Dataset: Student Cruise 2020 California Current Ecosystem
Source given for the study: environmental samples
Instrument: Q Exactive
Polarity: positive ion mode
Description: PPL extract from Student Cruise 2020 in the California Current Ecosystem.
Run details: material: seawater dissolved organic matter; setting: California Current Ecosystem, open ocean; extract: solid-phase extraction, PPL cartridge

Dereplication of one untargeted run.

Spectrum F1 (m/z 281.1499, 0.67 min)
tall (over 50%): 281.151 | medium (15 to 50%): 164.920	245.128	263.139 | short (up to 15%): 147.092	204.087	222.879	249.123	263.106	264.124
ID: The ion is C14H21N2O4+. Another ion of the same compound would help confirm this. Confidence 0.93.
Peak assignments: m/z 147.092 C9H11N2+ (C5H10O4 lost); m/z 245.128 C14H17N2O2+ (2 H2O lost); m/z 263.139 C14H19N2O3+ (H2O lost); m/z 264.124 C14H18NO4+ (NH3 lost); m/z 281.151 precursor

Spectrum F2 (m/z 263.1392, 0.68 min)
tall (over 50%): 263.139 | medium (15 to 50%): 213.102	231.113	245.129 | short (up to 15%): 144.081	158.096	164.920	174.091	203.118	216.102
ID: The ion is C14H19N2O3+. Confidence 1.00.
Peak assignments: m/z 144.081 C10H10N+ (C4H9NO3 lost); m/z 158.096 C11H12N+ (C3H7NO3 lost); m/z 174.091 C11H12NO+ (C3H7NO2 lost); m/z 203.118 C12H15N2O+ (C2H4O2 lost); m/z 213.102 C13H13N2O+ (CH6O2 lost); m/z 216.102 C13H14NO2+ (CH5NO lost); m/z 231.113 C13H15N2O2+ (CH4O lost); m/z 245.129 C14H17N2O2+ (H2O lost); m/z 263.139 precursor

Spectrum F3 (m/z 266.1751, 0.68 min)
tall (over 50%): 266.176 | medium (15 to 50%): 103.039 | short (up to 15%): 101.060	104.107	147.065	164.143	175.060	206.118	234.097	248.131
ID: The ion is C15H24NO3+. Confidence 0.99.
Peak assignments: m/z 101.060 C5H9O2+ (C10H15NO lost); m/z 103.039 C4H7O3+ (C11H17N lost); m/z 104.107 C5H14NO+ (C10H10O2 lost); m/z 164.143 C11H18N+ (C4H6O3 lost); m/z 206.118 C12H16NO2+ (C3H8O lost); m/z 266.176 precursor

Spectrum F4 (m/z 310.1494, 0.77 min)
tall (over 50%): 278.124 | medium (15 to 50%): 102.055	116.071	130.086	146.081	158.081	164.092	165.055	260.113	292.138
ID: The ion is C12H24NO8+. Confidence 1.00.
Peak assignments: m/z 102.055 C4H8NO2+; m/z 116.071 C5H10NO2+ (C7H14O6 lost); m/z 130.086 C6H12NO2+ (C6H12O6 lost); m/z 146.081 C6H12NO3+ (C6H12O5 lost); m/z 158.081 C7H12NO3+ (C5H12O5 lost); m/z 164.092 C6H14NO4+ (C6H10O4 lost); m/z 165.055 C9H9O3+ (C3H15NO5 lost); m/z 260.113 C11H18NO6+ (CH6O2 lost); m/z 278.124 C11H20NO7+ (CH4O lost)

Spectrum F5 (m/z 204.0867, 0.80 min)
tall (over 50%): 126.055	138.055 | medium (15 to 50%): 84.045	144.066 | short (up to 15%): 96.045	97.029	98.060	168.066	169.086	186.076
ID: The ion is C8H14NO5+. Possibly formed in the source. Confidence 1.00.
Peak assignments: m/z 84.045 C4H6NO+ (C4H8O4 lost); m/z 96.045 C5H6NO+ (C3H8O4 lost); m/z 97.029 C5H5O2+ (C3H9NO3 lost); m/z 98.060 C5H8NO+ (C3H6O4 lost); m/z 126.055 C6H8NO2+ (C2H6O3 lost); m/z 138.055 C7H8NO2+ (CH6O3 lost); m/z 144.066 C6H10NO3+ (C2H4O2 lost); m/z 168.066 C8H10NO3+ (2 H2O lost); m/z 186.076 C8H12NO4+ (H2O lost)

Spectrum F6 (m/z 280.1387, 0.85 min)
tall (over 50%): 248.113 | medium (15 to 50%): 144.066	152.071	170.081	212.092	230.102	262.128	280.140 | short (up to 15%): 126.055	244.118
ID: C11H22NO7+; most likely C11H21NO7 as [M+H]+. No structure assigned. Class: Organooxygen compounds. Confidence 0.97.
Peak assignments: m/z 126.055 C6H8NO2+ (C5H14O5 lost); m/z 144.066 C6H10NO3+ (C5H12O4 lost); m/z 152.071 C8H10NO2+ (C3H12O5 lost); m/z 170.081 C8H12NO3+ (C3H10O4 lost); m/z 212.092 C10H14NO4+ (CH8O3 lost); m/z 230.102 C10H16NO5+ (CH6O2 lost); m/z 244.118 C11H18NO5+ (2 H2O lost); m/z 248.113 C10H18NO6+ (CH4O lost); m/z 262.128 C11H20NO6+ (H2O lost); m/z 280.140 precursor

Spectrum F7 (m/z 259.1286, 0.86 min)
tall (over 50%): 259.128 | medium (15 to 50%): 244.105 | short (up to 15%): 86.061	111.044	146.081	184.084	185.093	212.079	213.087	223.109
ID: C11H19N2O5+; most likely C11H18N2O5 as [M+H]+. No structure assigned. Confidence 0.95.
Candidates for C11H18N2O5 [M+H]+, with the chance of each: aplysiapalythine C, CN=C1CC(O)(CO)CC(NCC(=O)O)=C1OC 29%; COC1=C(NC=C(O)CO)CC(O)(CO)CC1=N (in silico) 6%; none of these 65%
Peak assignments: m/z 86.061 C4H8NO+ (C7H11NO4 lost); m/z 111.044 C6H7O2+ (C5H12N2O3 lost); m/z 146.081 C6H12NO3+ (C5H7NO2 lost); m/z 184.084 C8H12N2O3+•; m/z 185.093 C8H13N2O3+ (C3H6O2 lost); m/z 212.079 C9H12N2O4+•; m/z 213.087 C9H13N2O4+ (C2H6O lost); m/z 223.109 C11H15N2O3+ (2 H2O lost); m/z 244.105 C10H16N2O5+•; m/z 259.128 precursor

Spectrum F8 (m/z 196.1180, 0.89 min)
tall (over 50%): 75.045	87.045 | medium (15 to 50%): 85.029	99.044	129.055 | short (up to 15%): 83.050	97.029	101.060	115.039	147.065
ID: The ion is C7H18NO5+. Class: Organooxygen compounds. Confidence 1.00.
Peak assignments: m/z 75.045 C3H7O2+ (C4H11NO3 lost); m/z 83.050 C5H7O+ (C2H11NO4 lost); m/z 85.029 C4H5O2+ (C3H13NO3 lost); m/z 87.045 C4H7O2+ (C3H11NO3 lost); m/z 97.029 C5H5O2+ (C2H13NO3 lost); m/z 99.044 C5H7O2+ (C2H11NO3 lost); m/z 101.060 C5H9O2+ (C2H9NO3 lost); m/z 115.039 C5H7O3+ (C2H11NO2 lost); m/z 129.055 C6H9O3+ (CH9NO2 lost); m/z 147.065 C6H11O4+ (CH7NO lost)

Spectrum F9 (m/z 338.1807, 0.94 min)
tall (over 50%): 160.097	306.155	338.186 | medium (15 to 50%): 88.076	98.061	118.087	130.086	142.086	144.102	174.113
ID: Unassigned.

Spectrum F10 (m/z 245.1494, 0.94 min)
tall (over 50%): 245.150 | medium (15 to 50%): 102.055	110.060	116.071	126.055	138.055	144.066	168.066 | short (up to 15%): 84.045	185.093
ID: The ion is C11H21N2O4+. Confidence 0.99.
Peak assignments: m/z 84.045 C4H6NO+ (C7H15NO3 lost); m/z 102.055 C4H8NO2+ (C7H13NO2 lost); m/z 110.060 C6H8NO+ (C5H13NO3 lost); m/z 116.071 C5H10NO2+ (C6H11NO2 lost); m/z 126.055 C6H8NO2+ (C5H13NO2 lost); m/z 144.066 C6H10NO3+ (C5H11NO lost); m/z 168.066 C8H10NO3+ (C3H11NO lost); m/z 185.093 C8H13N2O3+ (C3H8O lost); m/z 245.150 precursor

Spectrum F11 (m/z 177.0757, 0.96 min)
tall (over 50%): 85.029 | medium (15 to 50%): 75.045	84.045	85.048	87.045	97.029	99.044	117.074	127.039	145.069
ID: The ion is C7H13O5+. Possibly formed in the source. Confidence 1.00.
Peak assignments: m/z 75.045 C3H7O2+ (C4H6O3 lost); m/z 85.029 C4H5O2+ (C3H8O3 lost); m/z 87.045 C4H7O2+ (C3H6O3 lost); m/z 97.029 C5H5O2+ (C2H8O3 lost); m/z 99.044 C5H7O2+ (C2H6O3 lost); m/z 127.039 C6H7O3+ (CH6O2 lost)

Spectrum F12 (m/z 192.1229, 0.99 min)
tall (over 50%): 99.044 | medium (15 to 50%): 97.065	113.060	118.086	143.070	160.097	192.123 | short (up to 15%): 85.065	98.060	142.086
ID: The ion is C8H18NO4+. Confidence 1.00.
Peak assignments: m/z 85.065 C5H9O+ (C3H9NO3 lost); m/z 97.065 C6H9O+ (C2H9NO3 lost); m/z 98.060 C5H8NO+ (C3H10O3 lost); m/z 99.044 C5H7O2+ (C3H11NO2 lost); m/z 113.060 C6H9O2+ (C2H9NO2 lost); m/z 118.086 C5H12NO2+ (C3H6O2 lost); m/z 142.086 C7H12NO2+ (CH6O2 lost); m/z 143.070 C7H11O3+ (CH7NO lost); m/z 160.097 C7H14NO3+ (CH4O lost); m/z 192.123 precursor

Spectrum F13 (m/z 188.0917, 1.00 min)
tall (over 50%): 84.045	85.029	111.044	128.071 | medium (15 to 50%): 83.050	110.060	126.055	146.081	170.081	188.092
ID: The ion is C8H14NO4+. Class: Organooxygen compounds. Possibly formed in the source. Confidence 1.00.
Peak assignments: m/z 83.050 C5H7O+ (C3H7NO3 lost); m/z 84.045 C4H6NO+ (C4H8O3 lost); m/z 85.029 C4H5O2+ (C4H9NO2 lost); m/z 110.060 C6H8NO+ (C2H6O3 lost); m/z 111.044 C6H7O2+ (C2H7NO2 lost); m/z 126.055 C6H8NO2+ (C2H6O2 lost); m/z 128.071 C6H10NO2+ (C2H4O2 lost); m/z 146.081 C6H12NO3+ (C2H2O lost); m/z 170.081 C8H12NO3+ (H2O lost); m/z 188.092 precursor

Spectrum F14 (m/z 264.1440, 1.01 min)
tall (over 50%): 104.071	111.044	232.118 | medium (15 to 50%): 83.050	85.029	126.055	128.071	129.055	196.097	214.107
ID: C11H22NO6+; most likely C11H21NO6 as [M+H]+. No structure assigned. Class: Organooxygen compounds. Confidence 0.96.
Peak assignments: m/z 83.050 C5H7O+ (C6H15NO5 lost); m/z 85.029 C4H5O2+ (C7H17NO4 lost); m/z 104.071 C4H10NO2+ (C7H12O4 lost); m/z 111.044 C6H7O2+ (C5H15NO4 lost); m/z 126.055 C6H8NO2+ (C5H14O4 lost); m/z 128.071 C6H10NO2+ (C5H12O4 lost); m/z 129.055 C6H9O3+ (C5H13NO3 lost); m/z 196.097 C10H14NO3+ (CH8O3 lost); m/z 214.107 C10H16NO4+ (CH6O2 lost); m/z 232.118 C10H18NO5+ (CH4O lost)

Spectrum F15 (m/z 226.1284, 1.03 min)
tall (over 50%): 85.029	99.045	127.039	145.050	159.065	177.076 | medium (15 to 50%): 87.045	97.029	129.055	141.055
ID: C8H20NO6+; most likely C8H16O6 as [M+NH4]+. No structure assigned. Class: Organooxygen compounds. Confidence 1.00.
Peak assignments: m/z 85.029 C4H5O2+ (C4H15NO4 lost); m/z 87.045 C4H7O2+ (C4H13NO4 lost); m/z 97.029 C5H5O2+ (C3H15NO4 lost); m/z 99.045 C5H7O2+ (C3H13NO4 lost); m/z 127.039 C6H7O3+ (C2H13NO3 lost); m/z 129.055 C6H9O3+ (C2H11NO3 lost); m/z 141.055 C7H9O3+ (CH11NO3 lost); m/z 145.050 C6H9O4+ (C2H11NO2 lost); m/z 159.065 C7H11O4+ (CH9NO2 lost); m/z 177.076 C7H13O5+ (CH7NO lost)

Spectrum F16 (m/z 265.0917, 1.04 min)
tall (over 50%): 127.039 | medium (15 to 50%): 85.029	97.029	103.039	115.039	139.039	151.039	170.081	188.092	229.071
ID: The ion is C10H17O8+. Confidence 1.00.
Peak assignments: m/z 85.029 C4H5O2+ (C6H12O6 lost); m/z 97.029 C5H5O2+ (C5H12O6 lost); m/z 103.039 C4H7O3+ (C6H10O5 lost); m/z 115.039 C5H7O3+ (C5H10O5 lost); m/z 127.039 C6H7O3+ (C4H10O5 lost); m/z 139.039 C7H7O3+ (C3H10O5 lost); m/z 151.039 C8H7O3+ (C2H10O5 lost); m/z 229.071 C10H13O6+ (2 H2O lost)

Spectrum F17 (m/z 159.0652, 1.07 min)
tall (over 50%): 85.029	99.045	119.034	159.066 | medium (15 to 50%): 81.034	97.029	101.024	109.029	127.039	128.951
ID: The ion is C7H11O4+. Possibly formed in the source. Confidence 1.00.
Peak assignments: m/z 81.034 C5H5O+ (C2H6O3 lost); m/z 85.029 C4H5O2+ (C3H6O2 lost); m/z 97.029 C5H5O2+ (C2H6O2 lost); m/z 99.045 C5H7O2+ (C2H4O2 lost); m/z 101.024 C4H5O3+ (C3H6O lost); m/z 109.029 C6H5O2+ (CH6O2 lost); m/z 119.034 C4H7O4+ (C3H4 lost); m/z 127.039 C6H7O3+ (CH4O lost); m/z 159.066 precursor

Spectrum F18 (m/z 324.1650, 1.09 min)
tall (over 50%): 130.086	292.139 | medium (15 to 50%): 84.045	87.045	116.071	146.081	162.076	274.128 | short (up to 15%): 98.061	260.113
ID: C13H26NO8+; most likely C13H25NO8 as [M+H]+. No structure assigned. Class: Organooxygen compounds. Confidence 0.96.
Peak assignments: m/z 84.045 C4H6NO+; m/z 87.045 C4H7O2+; m/z 98.061 C5H8NO+; m/z 116.071 C5H10NO2+; m/z 130.086 C6H12NO2+ (C7H14O6 lost); m/z 146.081 C6H12NO3+ (C7H14O5 lost); m/z 162.076 C6H12NO4+ (C7H14O4 lost); m/z 260.113 C11H18NO6+ (C2H8O2 lost); m/z 292.139 C12H22NO7+ (CH4O lost)

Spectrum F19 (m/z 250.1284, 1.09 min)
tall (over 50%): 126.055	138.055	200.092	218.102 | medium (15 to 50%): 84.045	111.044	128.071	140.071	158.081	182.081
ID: C10H20NO6+; most likely C10H19NO6 as [M+H]+. No structure assigned. Class: Organooxygen compounds. Confidence 0.96.
Peak assignments: m/z 84.045 C4H6NO+ (C6H14O5 lost); m/z 111.044 C6H7O2+ (C4H13NO4 lost); m/z 126.055 C6H8NO2+ (C4H12O4 lost); m/z 128.071 C6H10NO2+ (C4H10O4 lost); m/z 138.055 C7H8NO2+ (C3H12O4 lost); m/z 140.071 C7H10NO2+ (C3H10O4 lost); m/z 158.081 C7H12NO3+ (C3H8O3 lost); m/z 182.081 C9H12NO3+ (CH8O3 lost); m/z 200.092 C9H14NO4+ (CH6O2 lost); m/z 218.102 C9H16NO5+ (CH4O lost)

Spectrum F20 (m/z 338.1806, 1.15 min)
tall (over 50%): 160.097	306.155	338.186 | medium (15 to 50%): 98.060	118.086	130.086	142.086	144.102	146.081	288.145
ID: No confident match or formula.

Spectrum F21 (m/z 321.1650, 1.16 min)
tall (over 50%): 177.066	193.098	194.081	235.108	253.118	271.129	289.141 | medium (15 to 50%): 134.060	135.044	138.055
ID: C13H25N2O7+; most likely C13H24N2O7 as [M+H]+. No structure assigned. Confidence 0.91.
Peak assignments: m/z 134.060 C8H8NO+ (C5H17NO6 lost); m/z 135.044 C8H7O2+ (C5H18N2O5 lost); m/z 138.055 C7H8NO2+ (C6H17NO5 lost); m/z 193.098 C10H13N2O2+ (C3H12O5 lost); m/z 194.081 C10H12NO3+ (C3H13NO4 lost); m/z 235.108 C12H15N2O3+ (CH10O4 lost); m/z 253.118 C12H17N2O4+ (CH8O3 lost); m/z 271.129 C12H19N2O5+ (CH6O2 lost); m/z 289.141 C12H21N2O6+ (CH4O lost)

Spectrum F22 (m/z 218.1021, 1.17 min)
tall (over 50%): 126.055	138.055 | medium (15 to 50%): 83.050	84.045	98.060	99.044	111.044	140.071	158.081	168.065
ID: The ion is C9H16NO5+. Confidence 1.00.
Peak assignments: m/z 83.050 C5H7O+ (C4H9NO4 lost); m/z 84.045 C4H6NO+ (C5H10O4 lost); m/z 98.060 C5H8NO+ (C4H8O4 lost); m/z 99.044 C5H7O2+ (C4H9NO3 lost); m/z 111.044 C6H7O2+ (C3H9NO3 lost); m/z 126.055 C6H8NO2+ (C3H8O3 lost); m/z 138.055 C7H8NO2+ (C2H8O3 lost); m/z 140.071 C7H10NO2+ (C2H6O3 lost); m/z 158.081 C7H12NO3+ (C2H4O2 lost); m/z 168.065 C8H10NO3+ (CH6O2 lost)

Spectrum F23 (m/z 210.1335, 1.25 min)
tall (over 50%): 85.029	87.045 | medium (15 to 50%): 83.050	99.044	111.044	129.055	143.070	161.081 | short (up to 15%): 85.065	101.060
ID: The ion is C8H20NO5+. Class: Organooxygen compounds. Confidence 1.00.
Peak assignments: m/z 83.050 C5H7O+ (C3H13NO4 lost); m/z 85.029 C4H5O2+ (C4H15NO3 lost); m/z 85.065 C5H9O+ (C3H11NO4 lost); m/z 87.045 C4H7O2+ (C4H13NO3 lost); m/z 99.044 C5H7O2+ (C3H13NO3 lost); m/z 101.060 C5H9O2+ (C3H11NO3 lost); m/z 111.044 C6H7O2+ (C2H13NO3 lost); m/z 129.055 C6H9O3+ (C2H11NO2 lost); m/z 143.070 C7H11O3+ (CH9NO2 lost); m/z 161.081 C7H13O4+ (CH7NO lost)

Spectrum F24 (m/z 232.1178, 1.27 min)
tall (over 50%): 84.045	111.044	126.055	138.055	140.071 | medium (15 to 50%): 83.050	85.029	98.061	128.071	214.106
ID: The ion is C10H18NO5+. Confidence 1.00.
Peak assignments: m/z 83.050 C5H7O+ (C5H11NO4 lost); m/z 84.045 C4H6NO+ (C6H12O4 lost); m/z 85.029 C4H5O2+ (C6H13NO3 lost); m/z 98.061 C5H8NO+ (C5H10O4 lost); m/z 111.044 C6H7O2+ (C4H11NO3 lost); m/z 126.055 C6H8NO2+ (C4H10O3 lost); m/z 128.071 C6H10NO2+ (C4H8O3 lost); m/z 138.055 C7H8NO2+ (C3H10O3 lost); m/z 140.071 C7H10NO2+ (C3H8O3 lost)

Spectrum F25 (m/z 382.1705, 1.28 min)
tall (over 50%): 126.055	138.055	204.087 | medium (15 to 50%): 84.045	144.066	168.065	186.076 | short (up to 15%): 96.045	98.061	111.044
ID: C15H28NO10+; most likely C15H27NO10 as [M+H]+. No structure assigned. Class: Organooxygen compounds. Confidence 0.97.
Peak assignments: m/z 84.045 C4H6NO+; m/z 96.045 C5H6NO+; m/z 98.061 C5H8NO+; m/z 111.044 C6H7O2+; m/z 126.055 C6H8NO2+; m/z 138.055 C7H8NO2+; m/z 144.066 C6H10NO3+; m/z 168.065 C8H10NO3+; m/z 186.076 C8H12NO4+ (C7H16O6 lost); m/z 204.087 C8H14NO5+ (C7H14O5 lost)

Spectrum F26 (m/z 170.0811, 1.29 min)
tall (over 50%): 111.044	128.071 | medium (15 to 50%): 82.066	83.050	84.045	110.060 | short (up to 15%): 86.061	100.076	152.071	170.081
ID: The ion is C8H12NO3+. Possibly formed in the source. Confidence 1.00.
Peak assignments: m/z 82.066 C5H8N+ (C3H4O3 lost); m/z 83.050 C5H7O+ (C3H5NO2 lost); m/z 84.045 C4H6NO+ (C4H6O2 lost); m/z 86.061 C4H8NO+ (C4H4O2 lost); m/z 100.076 C5H10NO+ (C3H2O2 lost); m/z 110.060 C6H8NO+ (C2H4O2 lost); m/z 111.044 C6H7O2+ (C2H5NO lost); m/z 128.071 C6H10NO2+ (C2H2O lost); m/z 152.071 C8H10NO2+ (H2O lost); m/z 170.081 precursor

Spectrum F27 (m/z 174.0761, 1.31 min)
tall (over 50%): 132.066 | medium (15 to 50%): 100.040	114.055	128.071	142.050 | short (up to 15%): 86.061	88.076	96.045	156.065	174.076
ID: C7H12NO4+; most likely C7H11NO4 as [M+H]+. No structure assigned. Confidence 0.91.
Peak assignments: m/z 86.061 C4H8NO+ (C3H4O3 lost); m/z 88.076 C4H10NO+ (C3H2O3 lost); m/z 96.045 C5H6NO+ (C2H6O3 lost); m/z 100.040 C4H6NO2+ (C3H6O2 lost); m/z 114.055 C5H8NO2+ (C2H4O2 lost); m/z 128.071 C6H10NO2+ (CH2O2 lost); m/z 132.066 C5H10NO3+ (C2H2O lost); m/z 142.050 C6H8NO3+ (CH4O lost); m/z 156.065 C7H10NO3+ (H2O lost); m/z 174.076 precursor

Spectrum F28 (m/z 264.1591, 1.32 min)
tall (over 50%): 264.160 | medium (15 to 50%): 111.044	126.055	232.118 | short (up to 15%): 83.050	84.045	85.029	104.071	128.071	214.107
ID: The ion is C15H22NO3+. Confidence 0.97.
Peak assignments: m/z 83.050 C5H7O+ (C10H15NO2 lost); m/z 84.045 C4H6NO+ (C11H16O2 lost); m/z 85.029 C4H5O2+ (C11H17NO lost); m/z 104.071 C4H10NO2+ (C11H12O lost); m/z 111.044 C6H7O2+ (C9H15NO lost); m/z 126.055 C6H8NO2+ (C9H14O lost); m/z 128.071 C6H10NO2+ (C9H12O lost); m/z 264.160 precursor

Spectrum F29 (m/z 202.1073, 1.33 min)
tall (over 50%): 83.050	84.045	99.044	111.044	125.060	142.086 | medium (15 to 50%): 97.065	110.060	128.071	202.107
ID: The ion is C9H16NO4+. Possibly formed in the source. Confidence 1.00.
Peak assignments: m/z 83.050 C5H7O+ (C4H9NO3 lost); m/z 84.045 C4H6NO+ (C5H10O3 lost); m/z 97.065 C6H9O+ (C3H7NO3 lost); m/z 99.044 C5H7O2+ (C4H9NO2 lost); m/z 110.060 C6H8NO+ (C3H8O3 lost); m/z 111.044 C6H7O2+ (C3H9NO2 lost); m/z 125.060 C7H9O2+ (C2H7NO2 lost); m/z 128.071 C6H10NO2+ (C3H6O2 lost); m/z 142.086 C7H12NO2+ (C2H4O2 lost); m/z 202.107 precursor

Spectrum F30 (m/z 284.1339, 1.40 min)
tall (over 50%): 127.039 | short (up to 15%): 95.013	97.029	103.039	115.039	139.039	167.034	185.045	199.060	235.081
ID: C10H22NO8+; most likely C10H18O8 as [M+NH4]+. No structure assigned. Class: Organooxygen compounds. Confidence 0.99.
Candidates for C10H18O8 [M+NH4]+, with the chance of each: COC(=O)C1(OC)CC(O)C(O)C(C(O)CO)O1 (in silico) 16%; COC1(C(=O)O)CC(O)CC(C(O)C(O)CO)O1 4%; none of these 80%
Peak assignments: m/z 95.013 C5H3O2+ (C5H19NO6 lost); m/z 97.029 C5H5O2+ (C5H17NO6 lost); m/z 103.039 C4H7O3+ (C6H15NO5 lost); m/z 115.039 C5H7O3+ (C5H15NO5 lost); m/z 127.039 C6H7O3+ (C4H15NO5 lost); m/z 139.039 C7H7O3+ (C3H15NO5 lost); m/z 167.034 C8H7O4+ (C2H15NO4 lost); m/z 185.045 C8H9O5+ (C2H13NO3 lost); m/z 199.060 C9H11O5+ (CH11NO3 lost); m/z 235.081 C9H15O7+ (CH7NO lost)
